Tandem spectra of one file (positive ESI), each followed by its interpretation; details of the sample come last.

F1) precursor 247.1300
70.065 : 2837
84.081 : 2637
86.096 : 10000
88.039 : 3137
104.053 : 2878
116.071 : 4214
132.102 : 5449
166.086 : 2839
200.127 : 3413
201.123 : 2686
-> Tentative composition C10H19N2O5+. Another ion of the same compound would help confirm this. It comes off at 38 s.
Peaks: 70.065 C4H8N+ | 84.081 C5H10N+ | 86.096 C5H12N+ | 88.039 C3H6NO2+ | 116.071 C5H10NO2+ | 132.102 C6H14NO2+ | 166.086 C9H12NO2+ (CH7NO3 lost) | 201.123 C9H17N2O3+ (CH2O2 lost)

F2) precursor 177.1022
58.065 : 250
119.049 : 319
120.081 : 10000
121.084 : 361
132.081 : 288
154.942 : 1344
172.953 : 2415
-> Composition C10H13N2O+; not identified further. Possibly formed in the source. It comes off at 51 s.
Peaks: 120.081 C8H10N+ (C2H3NO lost)

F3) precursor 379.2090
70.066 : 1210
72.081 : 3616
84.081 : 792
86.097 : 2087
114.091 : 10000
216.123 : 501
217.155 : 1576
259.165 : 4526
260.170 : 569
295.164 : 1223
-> C16H31N2O8+; most likely C16H30N2O8 as [M+H]+. No structure assigned. It comes off at 133 s.
Peaks: 70.066 C4H8N+ | 72.081 C4H10N+ | 84.081 C5H10N+ | 86.097 C5H12N+ | 114.091 C6H12NO+ | 216.123 C10H18NO4+ | 217.155 C10H21N2O3+ | 259.165 C12H23N2O4+ | 295.164 C15H23N2O4+ (CH8O4 lost)

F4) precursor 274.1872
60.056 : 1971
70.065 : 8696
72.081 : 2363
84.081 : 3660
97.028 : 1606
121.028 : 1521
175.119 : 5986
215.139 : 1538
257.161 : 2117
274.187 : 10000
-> C11H24N5O3+; most likely C11H23N5O3 as [M+H]+. No structure assigned. Likely class: Carboxylic acids and derivatives. It comes off at 20 s.
Peaks: 70.065 C4H8N+ | 72.081 C4H10N+ | 84.081 C5H10N+ | 97.028 C5H5O2+ | 121.028 C7H5O2+ | 175.119 C6H15N4O2+ (C5H9NO lost) | 215.139 C10H19N2O3+ (CH5N3 lost) | 257.161 C11H21N4O3+ (NH3 lost) | 274.187 precursor

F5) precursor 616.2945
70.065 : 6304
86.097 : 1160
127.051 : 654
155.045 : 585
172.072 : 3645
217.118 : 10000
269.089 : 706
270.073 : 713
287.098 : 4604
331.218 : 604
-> Composition C25H42N7O11+; not identified further. Likely class: Peptidomimetics. It comes off at 127 s.
Peaks: 70.065 C4H8N+ | 86.097 C5H12N+ | 127.051 C5H7N2O2+ | 155.045 C6H7N2O3+ | 172.072 C6H10N3O3+ | 269.089 C10H13N4O5+

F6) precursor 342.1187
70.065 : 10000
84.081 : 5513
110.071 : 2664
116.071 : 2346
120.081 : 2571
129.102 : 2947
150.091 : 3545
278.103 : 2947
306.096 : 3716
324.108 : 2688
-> C15H20NO8+; most likely C15H19NO8 as [M+H]+. No structure assigned. It comes off at 29 s.
Peaks: 70.065 C4H8N+ | 84.081 C5H10N+ | 116.071 C5H10NO2+ | 120.081 C8H10N+ | 150.091 C9H12NO+ | 278.103 C14H16NO5+ (CH2O2 + H2O lost) | 306.096 C15H16NO6+ (2 H2O lost) | 324.108 C15H18NO7+ (H2O lost)
Structure candidates for C15H19NO8 [M+H]+, most likely first: O=C(O)C(Cc1ccccc1)NC(=O)C1OC(O)C(O)C(O)C1O (in silico): 15% | O=CC(O)C(O)C(O)C(O)C(=O)NC(Cc1ccccc1)C(=O)O (in silico): 3% | not listed: 82%

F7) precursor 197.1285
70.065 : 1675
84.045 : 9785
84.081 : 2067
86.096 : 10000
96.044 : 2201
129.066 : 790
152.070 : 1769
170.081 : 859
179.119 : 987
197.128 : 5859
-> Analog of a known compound (C=CC=CC(=O)NCCCCCN); mass difference +13.9793, +O -H2. That gives C10H16N2O2 ([M+H]+). The scaffold is a hypothesis. It comes off at 38 s.
Peaks: 84.045 C4H6NO+ | 84.081 C5H10N+ | 86.096 C5H12N+ | 96.044 C5H6NO+ | 152.070 C8H10NO2+ (C2H7N lost) | 197.128 precursor

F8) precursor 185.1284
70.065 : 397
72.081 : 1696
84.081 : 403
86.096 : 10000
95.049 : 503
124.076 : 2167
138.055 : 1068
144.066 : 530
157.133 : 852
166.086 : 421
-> Composition C9H17N2O2+; not identified further. Likely class: Carboxylic acids and derivatives. It comes off at 31 s.
Peaks: 72.081 C4H10N+ | 84.081 C5H10N+ | 86.096 C5H12N+ (C4H5NO2 lost) | 95.049 C6H7O+ (C3H10N2O lost) | 124.076 C7H10NO+ (C2H7NO lost) | 157.133 C8H17N2O+ (CO lost)

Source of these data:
Sample origin: Mus musculus
MS platform: Q Exactive
Method: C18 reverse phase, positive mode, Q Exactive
Time: post stress
Latitude and longitude as deposited: 42.06 N, 87.67 W
Extract: methanol-water (1:1)
Material: stool
Sleep: sleep deprivation
Treatment: MV
Strain: C57BL/6N
Project: ONR Primary - Stool
Repository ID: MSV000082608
